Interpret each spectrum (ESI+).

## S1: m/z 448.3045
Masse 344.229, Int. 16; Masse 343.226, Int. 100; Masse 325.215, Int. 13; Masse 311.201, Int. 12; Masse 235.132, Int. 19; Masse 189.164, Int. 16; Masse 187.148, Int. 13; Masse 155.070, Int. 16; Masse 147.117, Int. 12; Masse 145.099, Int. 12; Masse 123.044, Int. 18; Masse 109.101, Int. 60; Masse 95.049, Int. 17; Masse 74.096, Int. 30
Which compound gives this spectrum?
Composition C26H42NO5+; not identified further. Estimated probability 0.99. RT 6.7 min.
Peak formulas, by exact mass: m/z 343.226 C22H31O3+; m/z 235.132 C14H19O3+; m/z 189.164 C14H21+; m/z 187.148 C14H19+; m/z 155.070 C8H11O3+; m/z 147.117 C11H15+; m/z 123.044 C7H7O2+; m/z 109.101 C8H13+; m/z 95.049 C6H7O+

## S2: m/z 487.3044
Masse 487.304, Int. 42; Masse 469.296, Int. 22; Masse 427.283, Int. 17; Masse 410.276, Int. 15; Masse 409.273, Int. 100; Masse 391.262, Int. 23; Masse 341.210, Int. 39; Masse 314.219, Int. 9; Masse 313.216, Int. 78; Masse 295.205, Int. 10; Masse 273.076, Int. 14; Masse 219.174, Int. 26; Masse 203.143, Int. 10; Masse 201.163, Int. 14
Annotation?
Composition C29H43O6+; not identified further. Estimated probability 1.00. RT 6.7 min.
Peak formulas, by exact mass: m/z 487.304 C29H43O6+ precursor; m/z 469.296 C29H41O5+ loss of H2O; m/z 427.283 C27H39O4+ loss of C2H4O2; m/z 409.273 C27H37O3+ loss of C2H6O3; m/z 391.262 C27H35O2+ loss of C2H8O4; m/z 341.210 C22H29O3+; m/z 313.216 C21H29O2+; m/z 295.205 C21H27O+; m/z 273.076 C15H13O5+; m/z 219.174 C15H23O+; m/z 203.143 C14H19O+; m/z 201.163 C15H21+

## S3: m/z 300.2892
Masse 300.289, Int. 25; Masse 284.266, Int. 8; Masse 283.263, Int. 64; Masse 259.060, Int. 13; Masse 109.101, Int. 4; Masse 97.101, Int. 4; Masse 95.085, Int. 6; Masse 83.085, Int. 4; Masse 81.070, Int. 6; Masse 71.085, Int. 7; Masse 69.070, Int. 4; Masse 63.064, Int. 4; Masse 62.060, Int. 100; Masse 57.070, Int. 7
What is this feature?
[M+H]+ of Palmitoylethanolamide (C18H37NO2); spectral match. CCCCCCCCCCCCCCCC(=O)NCCO Chain, branch and double-bond positions are not determined. Compound class: Carboximidic acids and derivatives. RT 6.9 min.
Peak formulas, by exact mass: m/z 300.289 C18H38NO2+ precursor; m/z 283.263 C18H35O2+ loss of NH3; m/z 109.101 C8H13+; m/z 97.101 C7H13+; m/z 95.085 C7H11+; m/z 83.085 C6H11+; m/z 81.070 C6H9+; m/z 71.085 C5H11+; m/z 69.070 C5H9+; m/z 62.060 C2H8NO+; m/z 57.070 C4H9+

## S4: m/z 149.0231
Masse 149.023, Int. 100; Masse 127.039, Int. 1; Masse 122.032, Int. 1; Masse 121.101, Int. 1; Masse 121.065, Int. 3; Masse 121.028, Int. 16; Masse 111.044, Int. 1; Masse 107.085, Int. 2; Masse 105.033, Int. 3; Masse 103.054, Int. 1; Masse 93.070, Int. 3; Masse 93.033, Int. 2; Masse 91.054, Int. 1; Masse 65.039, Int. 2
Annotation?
Composition C8H5O3+; not identified further. Estimated probability 1.00. RT 6.9 min.
Peak formulas, by exact mass: m/z 149.023 C8H5O3+ precursor; m/z 121.028 C7H5O2+ loss of CO; m/z 105.033 C7H5O+ loss of CO2; m/z 93.033 C6H5O+ loss of C2O2; m/z 65.039 C5H5+ loss of C3O3

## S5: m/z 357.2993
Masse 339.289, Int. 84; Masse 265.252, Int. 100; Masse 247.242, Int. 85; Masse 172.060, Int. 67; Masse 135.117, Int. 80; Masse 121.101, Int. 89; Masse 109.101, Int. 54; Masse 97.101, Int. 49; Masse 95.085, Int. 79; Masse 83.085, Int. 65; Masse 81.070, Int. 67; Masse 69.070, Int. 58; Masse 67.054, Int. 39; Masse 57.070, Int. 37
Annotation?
Composition C21H41O4+; not identified further. Class: Glycerolipids. Estimated probability 1.00. RT 7.0 min.
Peak formulas, by exact mass: m/z 339.289 C21H39O3+ loss of H2O; m/z 265.252 C18H33O+ loss of C3H8O3; m/z 247.242 C18H31+; m/z 135.117 C10H15+; m/z 121.101 C9H13+; m/z 109.101 C8H13+; m/z 97.101 C7H13+; m/z 95.085 C7H11+; m/z 83.085 C6H11+; m/z 81.070 C6H9+; m/z 69.070 C5H9+; m/z 67.054 C5H7+; m/z 57.070 C4H9+

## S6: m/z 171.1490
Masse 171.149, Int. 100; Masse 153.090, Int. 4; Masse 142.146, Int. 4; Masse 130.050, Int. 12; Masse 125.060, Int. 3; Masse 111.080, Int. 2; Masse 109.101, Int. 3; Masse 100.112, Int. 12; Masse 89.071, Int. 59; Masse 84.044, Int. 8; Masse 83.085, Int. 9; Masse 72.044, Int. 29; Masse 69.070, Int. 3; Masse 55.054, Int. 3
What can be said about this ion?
C9H19N2O+; most likely C9H18N2O as [M+H]+. No structure assigned. Estimated probability 0.93. RT 6.6 min.
Peak formulas, by exact mass: m/z 171.149 C9H19N2O+ precursor; m/z 111.080 C7H11O+ loss of C2H8N2; m/z 109.101 C8H13+ loss of CH6N2O; m/z 100.112 C6H14N+ loss of C3H5NO; m/z 89.071 C3H9N2O+ loss of C6H10; m/z 84.044 C4H6NO+ loss of C5H13N; m/z 83.085 C6H11+ loss of C3H8N2O; m/z 72.044 C3H6NO+ loss of C6H13N; m/z 69.070 C5H9+; m/z 55.054 C4H7+
Possible structures for C9H18N2O [M+H]+ (probability): 3-Cyclohexyl-1,1-dimethylurea, CN(C)C(=O)NC1CCCCC1 0.14; none of these 0.86

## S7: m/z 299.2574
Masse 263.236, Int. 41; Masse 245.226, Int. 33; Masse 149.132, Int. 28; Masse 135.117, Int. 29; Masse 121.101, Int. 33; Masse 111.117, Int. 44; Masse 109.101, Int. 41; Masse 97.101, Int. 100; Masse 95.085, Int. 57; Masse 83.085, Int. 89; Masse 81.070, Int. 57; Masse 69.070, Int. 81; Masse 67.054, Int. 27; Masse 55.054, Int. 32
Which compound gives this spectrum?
Composition C18H35O3+; not identified further. Estimated probability 1.00. RT 6.6 min.
Peak formulas, by exact mass: m/z 263.236 C18H31O+ loss of 2 H2O; m/z 245.226 C18H29+ loss of 3 H2O; m/z 149.132 C11H17+; m/z 135.117 C10H15+; m/z 121.101 C9H13+; m/z 111.117 C8H15+; m/z 109.101 C8H13+; m/z 97.101 C7H13+; m/z 95.085 C7H11+; m/z 83.085 C6H11+; m/z 81.070 C6H9+; m/z 69.070 C5H9+; m/z 67.054 C5H7+; m/z 55.054 C4H7+

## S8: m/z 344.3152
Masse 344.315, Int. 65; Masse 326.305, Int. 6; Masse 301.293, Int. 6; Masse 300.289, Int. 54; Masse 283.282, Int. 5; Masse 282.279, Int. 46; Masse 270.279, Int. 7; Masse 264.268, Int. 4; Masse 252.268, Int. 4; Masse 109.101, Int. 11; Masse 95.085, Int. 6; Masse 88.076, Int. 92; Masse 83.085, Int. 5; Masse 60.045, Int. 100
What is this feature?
C20H42NO3+; most likely C20H41NO3 as [M+H]+. No structure assigned. Estimated probability 0.70. RT 6.5 min.
Peak formulas, by exact mass: m/z 344.315 C20H42NO3+ precursor; m/z 326.305 C20H40NO2+ loss of H2O; m/z 300.289 C18H38NO2+ loss of C2H4O; m/z 282.279 C18H36NO+ loss of C2H6O2; m/z 270.279 C17H36NO+ loss of C3H6O2; m/z 264.268 C18H34N+ loss of C2H8O3; m/z 252.268 C17H34N+ loss of C3H8O3; m/z 109.101 C8H13+; m/z 95.085 C7H11+; m/z 88.076 C4H10NO+; m/z 83.085 C6H11+; m/z 60.045 C2H6NO+
Possible structures for C20H41NO3 [M+H]+ (probability): 4-(hydroxymethyl)-2-methyl-6-tetradecyl-1,3-oxazinan-5-ol, CCCCCCCCCCCCCCC1OC(C)NC(CO)C1O 0.39; none of these 0.61

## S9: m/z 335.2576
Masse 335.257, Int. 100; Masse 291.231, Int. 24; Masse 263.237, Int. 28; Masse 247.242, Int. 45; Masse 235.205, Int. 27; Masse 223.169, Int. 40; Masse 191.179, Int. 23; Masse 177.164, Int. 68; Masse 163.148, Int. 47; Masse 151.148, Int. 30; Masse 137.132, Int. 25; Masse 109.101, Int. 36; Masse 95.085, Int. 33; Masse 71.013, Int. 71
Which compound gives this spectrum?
Composition C21H35O3+; not identified further. Estimated probability 1.00. RT 6.5 min.
Peak formulas, by exact mass: m/z 335.257 C21H35O3+ precursor; m/z 291.231 C19H31O2+ loss of C2H4O; m/z 263.237 C18H31O+ loss of C3H4O2; m/z 247.242 C18H31+ loss of C3H4O3; m/z 235.205 C16H27O+; m/z 223.169 C14H23O2+; m/z 191.179 C14H23+; m/z 177.164 C13H21+; m/z 163.148 C12H19+; m/z 151.148 C11H19+; m/z 137.132 C10H17+; m/z 109.101 C8H13+; m/z 95.085 C7H11+; m/z 71.013 C3H3O2+

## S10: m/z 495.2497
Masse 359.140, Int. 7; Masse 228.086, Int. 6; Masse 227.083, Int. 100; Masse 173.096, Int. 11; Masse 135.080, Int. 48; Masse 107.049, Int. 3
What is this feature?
C27H40ClO6+; most likely C27H39ClO6 as [M+H]+. No structure assigned. Class: Benzene and substituted derivatives. Estimated probability 0.97. RT 6.6 min.
Peak formulas, by exact mass: m/z 227.083 C12H16ClO2+; m/z 173.096 C12H13O+; m/z 135.080 C9H11O+
Possible structures for C27H39ClO6 [M+H]+ (probability): CCCCOCCOCC(O)COc1ccc(C(C)(C)c2ccc(OCC(O)CCl)cc2)cc1 (in silico) 0.22; none of these 0.78

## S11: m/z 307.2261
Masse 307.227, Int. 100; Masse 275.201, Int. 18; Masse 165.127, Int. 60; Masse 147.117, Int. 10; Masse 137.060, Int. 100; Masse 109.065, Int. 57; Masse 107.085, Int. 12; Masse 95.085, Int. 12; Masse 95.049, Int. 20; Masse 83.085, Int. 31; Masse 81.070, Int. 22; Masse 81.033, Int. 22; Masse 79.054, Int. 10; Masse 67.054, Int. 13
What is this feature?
Composition C19H31O3+; not identified further. Estimated probability 1.00. RT 6.6 min.
Peak formulas, by exact mass: m/z 307.227 C19H31O3+ precursor; m/z 275.201 C18H27O2+ loss of CH4O; m/z 165.127 C11H17O+; m/z 147.117 C11H15+; m/z 137.060 C8H9O2+; m/z 109.065 C7H9O+; m/z 107.085 C8H11+; m/z 95.085 C7H11+; m/z 95.049 C6H7O+; m/z 83.085 C6H11+; m/z 81.070 C6H9+; m/z 81.033 C5H5O+; m/z 79.054 C6H7+; m/z 67.054 C5H7+

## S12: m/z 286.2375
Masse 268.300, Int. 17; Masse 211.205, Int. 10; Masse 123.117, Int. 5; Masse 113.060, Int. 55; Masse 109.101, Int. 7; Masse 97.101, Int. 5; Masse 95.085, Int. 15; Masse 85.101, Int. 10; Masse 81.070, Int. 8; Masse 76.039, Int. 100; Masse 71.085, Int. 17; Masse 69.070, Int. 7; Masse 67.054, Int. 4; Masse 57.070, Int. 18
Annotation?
Tentative: Gly-C14:0 (C16H31NO3, [M+H]+), CCCCCCCCCCCCCC(=O)NCC(=O)O, or a close isomer. Chain, branch and double-bond positions are not determined. RT 6.7 min.
Peak formulas, by exact mass: m/z 123.117 C9H15+; m/z 109.101 C8H13+; m/z 97.101 C7H13+; m/z 95.085 C7H11+; m/z 85.101 C6H13+; m/z 81.070 C6H9+; m/z 76.039 C2H6NO2+; m/z 71.085 C5H11+; m/z 69.070 C5H9+; m/z 67.054 C5H7+; m/z 57.070 C4H9+

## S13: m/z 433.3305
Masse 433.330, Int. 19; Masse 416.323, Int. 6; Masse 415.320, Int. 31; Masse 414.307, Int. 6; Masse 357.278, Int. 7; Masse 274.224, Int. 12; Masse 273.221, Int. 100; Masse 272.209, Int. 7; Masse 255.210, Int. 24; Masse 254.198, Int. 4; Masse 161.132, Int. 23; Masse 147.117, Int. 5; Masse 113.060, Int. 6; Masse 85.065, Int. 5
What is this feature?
C27H45O4+; most likely C27H44O4 as [M+H]+. No structure assigned. Estimated probability 0.96. RT 6.5 min.
Peak formulas, by exact mass: m/z 433.330 C27H45O4+ precursor; m/z 415.320 C27H43O3+ loss of H2O; m/z 357.278 C24H37O2+ loss of C3H8O2; m/z 273.221 C19H29O+; m/z 255.210 C19H27+; m/z 161.132 C12H17+; m/z 147.117 C11H15+; m/z 113.060 C6H9O2+; m/z 85.065 C5H9O+

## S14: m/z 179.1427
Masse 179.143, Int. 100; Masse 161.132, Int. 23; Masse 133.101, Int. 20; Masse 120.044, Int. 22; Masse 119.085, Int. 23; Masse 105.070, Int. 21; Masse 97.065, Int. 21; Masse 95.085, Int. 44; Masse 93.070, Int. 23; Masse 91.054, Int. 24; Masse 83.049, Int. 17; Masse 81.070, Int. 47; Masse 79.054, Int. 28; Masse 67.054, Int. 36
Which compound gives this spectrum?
Composition C12H19O+; not identified further. Estimated probability 1.00. RT 6.7 min.
Peak formulas, by exact mass: m/z 179.143 C12H19O+ precursor; m/z 161.132 C12H17+ loss of H2O; m/z 133.101 C10H13+ loss of C2H6O; m/z 119.085 C9H11+ loss of C3H8O; m/z 105.070 C8H9+ loss of C4H10O; m/z 97.065 C6H9O+ loss of C6H10; m/z 95.085 C7H11+ loss of C5H8O; m/z 93.070 C7H9+ loss of C5H10O; m/z 91.054 C7H7+ loss of C5H12O; m/z 83.049 C5H7O+ loss of C7H12; m/z 81.070 C6H9+ loss of C6H10O; m/z 79.054 C6H7+; m/z 67.054 C5H7+

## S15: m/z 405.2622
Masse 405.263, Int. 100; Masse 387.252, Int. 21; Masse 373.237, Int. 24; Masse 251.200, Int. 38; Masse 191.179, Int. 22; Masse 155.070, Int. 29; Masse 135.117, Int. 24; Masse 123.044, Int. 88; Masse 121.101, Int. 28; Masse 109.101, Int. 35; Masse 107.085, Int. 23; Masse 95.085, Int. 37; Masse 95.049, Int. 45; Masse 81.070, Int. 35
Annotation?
C24H37O5+; most likely C24H36O5 as [M+H]+. No structure assigned. Class: Prenol lipids. Estimated probability 0.80. RT 6.8 min.
Peak formulas, by exact mass: m/z 405.263 C24H37O5+ precursor; m/z 387.252 C24H35O4+ loss of H2O; m/z 373.237 C23H33O4+ loss of CH4O; m/z 251.200 C16H27O2+; m/z 191.179 C14H23+; m/z 155.070 C8H11O3+; m/z 135.117 C10H15+; m/z 123.044 C7H7O2+; m/z 121.101 C9H13+; m/z 109.101 C8H13+; m/z 107.085 C8H11+; m/z 95.085 C7H11+; m/z 95.049 C6H7O+; m/z 81.070 C6H9+

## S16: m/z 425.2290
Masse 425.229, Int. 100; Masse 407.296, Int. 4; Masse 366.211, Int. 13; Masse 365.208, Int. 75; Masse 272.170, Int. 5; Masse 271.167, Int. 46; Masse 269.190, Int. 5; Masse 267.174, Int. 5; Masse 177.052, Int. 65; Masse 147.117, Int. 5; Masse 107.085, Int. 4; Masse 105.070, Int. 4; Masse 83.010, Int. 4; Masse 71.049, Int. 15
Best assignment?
C24H34NaO5+; most likely C24H34O5 as [M+Na]+. No structure assigned. Estimated probability 0.96. RT 6.7 min.
Peak formulas, by exact mass: m/z 425.229 C24H34NaO5+ precursor; m/z 365.208 C22H30NaO3+ loss of C2H4O2; m/z 271.167 C16H24NaO2+; m/z 269.190 C19H25O+; m/z 267.174 C19H23O+; m/z 177.052 C8H10NaO3+; m/z 147.117 C11H15+; m/z 107.085 C8H11+; m/z 105.070 C8H9+; m/z 83.010 C2H4NaO2+; m/z 71.049 C4H7O+

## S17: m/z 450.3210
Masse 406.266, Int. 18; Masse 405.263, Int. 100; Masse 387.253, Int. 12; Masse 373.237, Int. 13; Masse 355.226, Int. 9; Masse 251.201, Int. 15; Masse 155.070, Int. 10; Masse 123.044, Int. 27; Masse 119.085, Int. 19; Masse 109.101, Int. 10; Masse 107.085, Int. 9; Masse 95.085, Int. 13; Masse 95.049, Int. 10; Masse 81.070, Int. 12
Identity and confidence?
C26H44NO5+; most likely C26H40O5 as [M+NH4]+. No structure assigned. Estimated probability 0.95. RT 6.9 min.
Peak formulas, by exact mass: m/z 405.263 C24H37O5+ loss of C2H7N; m/z 387.253 C24H35O4+ loss of C2H9NO; m/z 373.237 C23H33O4+ loss of C3H11NO; m/z 355.226 C23H31O3+ loss of C3H13NO2; m/z 251.201 C16H27O2+; m/z 155.070 C8H11O3+; m/z 123.044 C7H7O2+; m/z 119.085 C9H11+; m/z 109.101 C8H13+; m/z 107.085 C8H11+; m/z 95.085 C7H11+; m/z 95.049 C6H7O+; m/z 81.070 C6H9+

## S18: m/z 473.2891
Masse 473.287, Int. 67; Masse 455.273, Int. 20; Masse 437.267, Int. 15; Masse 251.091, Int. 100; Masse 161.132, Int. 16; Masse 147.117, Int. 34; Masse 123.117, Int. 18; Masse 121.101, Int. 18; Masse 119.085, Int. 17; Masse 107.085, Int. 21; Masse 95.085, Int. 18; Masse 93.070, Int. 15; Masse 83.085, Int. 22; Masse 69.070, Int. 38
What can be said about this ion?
Composition C28H41O6+; not identified further. Estimated probability 0.99. RT 6.9 min.
Peak formulas, by exact mass: m/z 473.287 C28H41O6+ precursor; m/z 437.267 C28H37O4+ loss of 2 H2O; m/z 251.091 C13H15O5+; m/z 161.132 C12H17+; m/z 147.117 C11H15+; m/z 123.117 C9H15+; m/z 121.101 C9H13+; m/z 119.085 C9H11+; m/z 107.085 C8H11+; m/z 95.085 C7H11+; m/z 93.070 C7H9+; m/z 83.085 C6H11+; m/z 69.070 C5H9+
Possible structures for C28H40O6 [M+H]+ (probability): Macrocarpal E, CC(C)CC(c1c(O)c(C=O)c(O)c(C=O)c1O)C1CCC(C)C2=CC(C(C)(C)O)CCC21C 0.19; CC(C)CC(=O)c1c(O)c(C=O)c(O)c(CC2(C)CC3C(C2)C(C)(O)CCC2C3C2(C)C)c1O 0.10; CC(C)CC(=O)c1c(O)c(C=O)c(O)c(CC2(C)CCC3C2=CC(C(C)(C)O)CCC3C)c1O 0.06; C=C1CCC(Cc2c(O)c(C=O)c(O)c(C(=O)CC(C)C)c2O)C2(C)CCC(C(C)(C)O)CC12 0.06; CC(C)CC(=O)c1c(O)c(C=O)c(O)c(CC2(C)CCC3C2C2C(CCC3(C)O)C2(C)C)c1O 0.04; none of these 0.55

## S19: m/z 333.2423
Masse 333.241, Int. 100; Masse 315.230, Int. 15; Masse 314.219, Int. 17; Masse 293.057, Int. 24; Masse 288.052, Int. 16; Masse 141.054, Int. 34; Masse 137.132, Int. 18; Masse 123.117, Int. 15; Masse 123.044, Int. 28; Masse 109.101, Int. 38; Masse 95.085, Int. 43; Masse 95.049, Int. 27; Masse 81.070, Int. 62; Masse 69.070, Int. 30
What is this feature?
Composition C21H33O3+; not identified further. Estimated probability 0.99. RT 6.8 min.
Peak formulas, by exact mass: m/z 333.241 C21H33O3+ precursor; m/z 141.054 C7H9O3+; m/z 137.132 C10H17+; m/z 123.117 C9H15+; m/z 123.044 C7H7O2+; m/z 109.101 C8H13+; m/z 95.085 C7H11+; m/z 95.049 C6H7O+; m/z 81.070 C6H9+; m/z 69.070 C5H9+

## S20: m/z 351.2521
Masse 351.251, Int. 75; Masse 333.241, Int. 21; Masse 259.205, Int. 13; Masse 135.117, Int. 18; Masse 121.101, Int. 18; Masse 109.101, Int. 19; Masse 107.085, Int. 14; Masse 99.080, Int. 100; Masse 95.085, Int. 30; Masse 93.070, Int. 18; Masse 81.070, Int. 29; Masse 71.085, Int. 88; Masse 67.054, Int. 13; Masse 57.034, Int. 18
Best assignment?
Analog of FA 18:3;O; mass difference +56.0262, +C3H4O. Likely C21H34O4, observed as [M+H]+. The scaffold is a hypothesis. RT 6.6 min.
Peak formulas, by exact mass: m/z 351.251 C21H35O4+ precursor; m/z 333.241 C21H33O3+ loss of H2O; m/z 135.117 C10H15+; m/z 121.101 C9H13+; m/z 109.101 C8H13+; m/z 107.085 C8H11+; m/z 99.080 C6H11O+; m/z 95.085 C7H11+; m/z 93.070 C7H9+; m/z 81.070 C6H9+; m/z 71.085 C5H11+; m/z 67.054 C5H7+; m/z 57.034 C3H5O+

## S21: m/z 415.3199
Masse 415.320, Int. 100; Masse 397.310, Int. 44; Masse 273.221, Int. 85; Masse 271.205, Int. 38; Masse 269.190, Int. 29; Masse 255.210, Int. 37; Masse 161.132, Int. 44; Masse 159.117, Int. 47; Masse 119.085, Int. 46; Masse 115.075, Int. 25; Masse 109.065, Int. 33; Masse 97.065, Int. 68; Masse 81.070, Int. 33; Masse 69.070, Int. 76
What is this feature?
Composition C27H43O3+; not identified further. Estimated probability 1.00. RT 6.5 min.
Peak formulas, by exact mass: m/z 415.320 C27H43O3+ precursor; m/z 397.310 C27H41O2+ loss of H2O; m/z 273.221 C19H29O+; m/z 271.205 C19H27O+; m/z 269.190 C19H25O+; m/z 255.210 C19H27+; m/z 161.132 C12H17+; m/z 159.117 C12H15+; m/z 119.085 C9H11+; m/z 115.075 C6H11O2+; m/z 109.065 C7H9O+; m/z 97.065 C6H9O+; m/z 81.070 C6H9+; m/z 69.070 C5H9+

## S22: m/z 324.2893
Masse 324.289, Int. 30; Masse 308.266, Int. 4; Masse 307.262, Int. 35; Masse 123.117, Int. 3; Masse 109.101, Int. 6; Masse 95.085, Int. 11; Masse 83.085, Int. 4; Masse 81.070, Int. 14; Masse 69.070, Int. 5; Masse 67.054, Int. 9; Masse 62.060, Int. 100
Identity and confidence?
Lipid NAE 18:2 (C20H37NO2, [M+H]+); chains and positions are not fixed. Estimated probability 0.96. RT 6.6 min.
Peak formulas, by exact mass: m/z 324.289 C20H38NO2+ precursor; m/z 307.262 C20H35O2+ loss of NH3; m/z 109.101 C8H13+; m/z 95.085 C7H11+; m/z 81.070 C6H9+; m/z 69.070 C5H9+; m/z 67.054 C5H7+; m/z 62.060 C2H8NO+

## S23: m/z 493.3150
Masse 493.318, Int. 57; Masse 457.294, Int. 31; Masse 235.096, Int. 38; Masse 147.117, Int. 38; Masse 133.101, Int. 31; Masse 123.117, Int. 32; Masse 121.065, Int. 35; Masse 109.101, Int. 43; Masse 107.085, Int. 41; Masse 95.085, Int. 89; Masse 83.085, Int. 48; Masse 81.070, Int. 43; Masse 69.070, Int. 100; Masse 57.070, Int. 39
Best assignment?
Composition C28H45O7+; not identified further. Estimated probability 0.97. RT 6.8 min.
Peak formulas, by exact mass: m/z 493.318 C28H45O7+ precursor; m/z 457.294 C28H41O5+ loss of 2 H2O; m/z 235.096 C13H15O4+; m/z 147.117 C11H15+; m/z 133.101 C10H13+; m/z 123.117 C9H15+; m/z 121.065 C8H9O+; m/z 109.101 C8H13+; m/z 107.085 C8H11+; m/z 95.085 C7H11+; m/z 83.085 C6H11+; m/z 81.070 C6H9+; m/z 69.070 C5H9+; m/z 57.070 C4H9+

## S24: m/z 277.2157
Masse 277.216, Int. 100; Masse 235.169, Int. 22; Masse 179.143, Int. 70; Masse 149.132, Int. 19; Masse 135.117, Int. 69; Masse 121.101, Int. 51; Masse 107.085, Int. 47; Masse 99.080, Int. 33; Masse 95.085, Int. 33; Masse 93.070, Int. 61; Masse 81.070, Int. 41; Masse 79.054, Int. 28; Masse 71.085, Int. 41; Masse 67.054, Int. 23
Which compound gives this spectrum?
Composition C18H29O2+; not identified further. Estimated probability 1.00. RT 6.7 min.
Peak formulas, by exact mass: m/z 277.216 C18H29O2+ precursor; m/z 235.169 C15H23O2+ loss of C3H6; m/z 179.143 C12H19O+ loss of C6H10O; m/z 149.132 C11H17+; m/z 135.117 C10H15+; m/z 121.101 C9H13+; m/z 107.085 C8H11+; m/z 99.080 C6H11O+; m/z 95.085 C7H11+; m/z 93.070 C7H9+; m/z 81.070 C6H9+; m/z 79.054 C6H7+; m/z 71.085 C5H11+; m/z 67.054 C5H7+

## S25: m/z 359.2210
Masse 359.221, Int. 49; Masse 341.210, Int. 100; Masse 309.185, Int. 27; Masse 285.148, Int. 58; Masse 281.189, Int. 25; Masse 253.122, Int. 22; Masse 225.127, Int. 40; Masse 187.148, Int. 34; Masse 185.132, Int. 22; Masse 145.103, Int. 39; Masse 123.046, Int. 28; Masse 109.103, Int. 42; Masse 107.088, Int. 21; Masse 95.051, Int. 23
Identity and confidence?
Composition C22H31O4+; not identified further. Class: Prenol lipids. Estimated probability 1.00. RT 6.5 min.
Peak formulas, by exact mass: m/z 359.221 C22H31O4+ precursor; m/z 341.210 C22H29O3+ loss of H2O; m/z 309.185 C21H25O2+ loss of CH6O2; m/z 285.148 C18H21O3+ loss of C4H10O; m/z 281.189 C20H25O+ loss of C2H6O3; m/z 225.127 C16H17O+; m/z 187.148 C14H19+; m/z 185.132 C14H17+

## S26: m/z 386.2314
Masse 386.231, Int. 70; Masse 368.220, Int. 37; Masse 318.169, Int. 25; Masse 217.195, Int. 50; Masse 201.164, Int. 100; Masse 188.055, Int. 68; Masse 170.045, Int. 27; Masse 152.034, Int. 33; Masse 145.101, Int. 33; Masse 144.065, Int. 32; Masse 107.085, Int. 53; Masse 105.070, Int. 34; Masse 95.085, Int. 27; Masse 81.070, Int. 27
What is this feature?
C23H32NO4+; most likely C23H31NO4 as [M+H]+. No structure assigned. Estimated probability 0.93. RT 6.8 min.
Peak formulas, by exact mass: m/z 386.231 C23H32NO4+ precursor; m/z 368.220 C23H30NO3+ loss of H2O; m/z 318.169 C18H24NO4+ loss of C5H8; m/z 217.195 C16H25+; m/z 201.164 C15H21+; m/z 170.045 C7H8NO4+; m/z 152.034 C7H6NO3+; m/z 145.101 C11H13+; m/z 144.065 C6H10NO3+; m/z 107.085 C8H11+; m/z 105.070 C8H9+; m/z 95.085 C7H11+; m/z 81.070 C6H9+

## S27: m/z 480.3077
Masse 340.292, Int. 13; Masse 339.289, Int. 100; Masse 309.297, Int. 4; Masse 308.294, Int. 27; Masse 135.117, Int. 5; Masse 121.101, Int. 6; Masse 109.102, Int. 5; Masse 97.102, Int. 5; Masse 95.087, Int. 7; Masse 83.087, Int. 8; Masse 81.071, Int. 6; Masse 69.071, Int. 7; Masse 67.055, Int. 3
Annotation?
lysophosphatidylethanolamine; LPE 18:1; C23H46NO7P; [M+H]+. RT 6.5 min.
Peak formulas, by exact mass: m/z 339.289 C21H39O3+; m/z 308.294 C20H38NO+; m/z 135.117 C10H15+; m/z 121.101 C9H13+

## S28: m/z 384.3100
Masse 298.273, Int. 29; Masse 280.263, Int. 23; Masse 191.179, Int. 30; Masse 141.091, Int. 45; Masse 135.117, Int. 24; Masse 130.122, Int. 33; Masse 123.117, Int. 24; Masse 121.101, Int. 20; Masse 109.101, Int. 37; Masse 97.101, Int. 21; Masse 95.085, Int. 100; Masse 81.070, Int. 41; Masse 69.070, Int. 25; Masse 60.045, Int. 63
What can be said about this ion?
Composition C22H42NO4+; not identified further. Estimated probability 0.99. RT 6.8 min.
Peak formulas, by exact mass: m/z 298.273 C18H36NO2+ loss of C4H6O2; m/z 280.263 C18H34NO+; m/z 191.179 C14H23+; m/z 141.091 C8H13O2+; m/z 135.117 C10H15+; m/z 123.117 C9H15+; m/z 121.101 C9H13+; m/z 109.101 C8H13+; m/z 97.101 C7H13+; m/z 95.085 C7H11+; m/z 81.070 C6H9+; m/z 69.070 C5H9+

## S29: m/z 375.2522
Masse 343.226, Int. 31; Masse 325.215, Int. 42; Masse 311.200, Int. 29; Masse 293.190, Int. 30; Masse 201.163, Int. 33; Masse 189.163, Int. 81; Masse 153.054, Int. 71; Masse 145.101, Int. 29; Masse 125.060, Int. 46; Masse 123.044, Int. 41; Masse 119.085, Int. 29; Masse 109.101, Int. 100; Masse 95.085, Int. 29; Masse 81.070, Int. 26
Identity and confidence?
Composition C23H35O4+; not identified further. Class: Prenol lipids. Estimated probability 0.99. RT 6.7 min.
Peak formulas, by exact mass: m/z 343.226 C22H31O3+ loss of CH4O; m/z 325.215 C22H29O2+ loss of CH6O2; m/z 311.200 C21H27O2+ loss of C2H8O2; m/z 293.190 C21H25O+ loss of C2H10O3; m/z 201.163 C15H21+; m/z 189.163 C14H21+; m/z 153.054 C8H9O3+; m/z 145.101 C11H13+; m/z 125.060 C7H9O2+; m/z 123.044 C7H7O2+; m/z 119.085 C9H11+; m/z 109.101 C8H13+; m/z 95.085 C7H11+; m/z 81.070 C6H9+

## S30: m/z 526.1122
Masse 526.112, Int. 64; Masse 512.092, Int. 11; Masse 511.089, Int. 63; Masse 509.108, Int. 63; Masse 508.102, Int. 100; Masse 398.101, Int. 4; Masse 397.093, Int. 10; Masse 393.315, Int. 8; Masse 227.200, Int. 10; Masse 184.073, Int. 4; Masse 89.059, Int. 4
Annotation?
Composition C29H20NO9+; not identified further. Estimated probability 0.95. RT 7.0 min.
Peak formulas, by exact mass: m/z 526.112 C29H20NO9+ precursor; m/z 511.089 C28H17NO9+•; m/z 509.108 C29H19NO8+•; m/z 508.102 C29H18NO8+ loss of H2O; m/z 398.101 C24H16NO5+

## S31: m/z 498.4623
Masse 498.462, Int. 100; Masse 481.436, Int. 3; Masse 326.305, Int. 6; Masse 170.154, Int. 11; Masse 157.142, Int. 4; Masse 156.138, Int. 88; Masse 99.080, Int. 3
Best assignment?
C29H60N3O3+; most likely C29H59N3O3 as [M+H]+. No structure assigned. Estimated probability 0.73. RT 6.8 min.
Peak formulas, by exact mass: m/z 498.462 C29H60N3O3+ precursor; m/z 326.305 C20H40NO2+; m/z 170.154 C10H20NO+; m/z 156.138 C9H18NO+

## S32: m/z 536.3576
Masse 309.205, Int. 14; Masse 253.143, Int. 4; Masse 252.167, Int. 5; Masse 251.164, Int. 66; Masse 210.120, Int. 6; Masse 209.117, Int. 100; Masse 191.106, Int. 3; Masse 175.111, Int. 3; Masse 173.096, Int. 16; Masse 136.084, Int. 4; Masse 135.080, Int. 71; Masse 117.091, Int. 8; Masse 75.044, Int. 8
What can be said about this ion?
C30H50NO7+; most likely C30H46O7 as [M+NH4]+. No structure assigned. Class: Benzene and substituted derivatives. Estimated probability 0.97. RT 6.8 min.
Peak formulas, by exact mass: m/z 309.205 C18H29O4+; m/z 251.164 C15H23O3+; m/z 209.117 C12H17O3+; m/z 173.096 C12H13O+; m/z 135.080 C9H11O+; m/z 117.091 C6H13O2+; m/z 75.044 C3H7O2+

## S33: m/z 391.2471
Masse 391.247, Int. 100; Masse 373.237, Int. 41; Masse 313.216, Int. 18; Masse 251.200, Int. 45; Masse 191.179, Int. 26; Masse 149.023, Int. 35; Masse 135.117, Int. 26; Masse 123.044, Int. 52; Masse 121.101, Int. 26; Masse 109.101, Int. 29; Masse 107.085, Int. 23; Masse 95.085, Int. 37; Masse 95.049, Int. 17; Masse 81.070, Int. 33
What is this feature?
Composition C23H35O5+; not identified further. Estimated probability 1.00. RT 6.7 min.
Peak formulas, by exact mass: m/z 391.247 C23H35O5+ precursor; m/z 373.237 C23H33O4+ loss of H2O; m/z 313.216 C21H29O2+ loss of C2H6O3; m/z 251.200 C16H27O2+; m/z 191.179 C14H23+; m/z 149.023 C8H5O3+; m/z 135.117 C10H15+; m/z 123.044 C7H7O2+; m/z 121.101 C9H13+; m/z 109.101 C8H13+; m/z 107.085 C8H11+; m/z 95.085 C7H11+; m/z 95.049 C6H7O+; m/z 81.070 C6H9+

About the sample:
Sample origin: Alternaria
Mass spectrometer: Q Exactive
Material: fungal culture extract
Extract: ethyl acetate
Time: 3 weeks
Method: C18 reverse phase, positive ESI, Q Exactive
Dataset: Chemical and Genetic Fungal Diversity
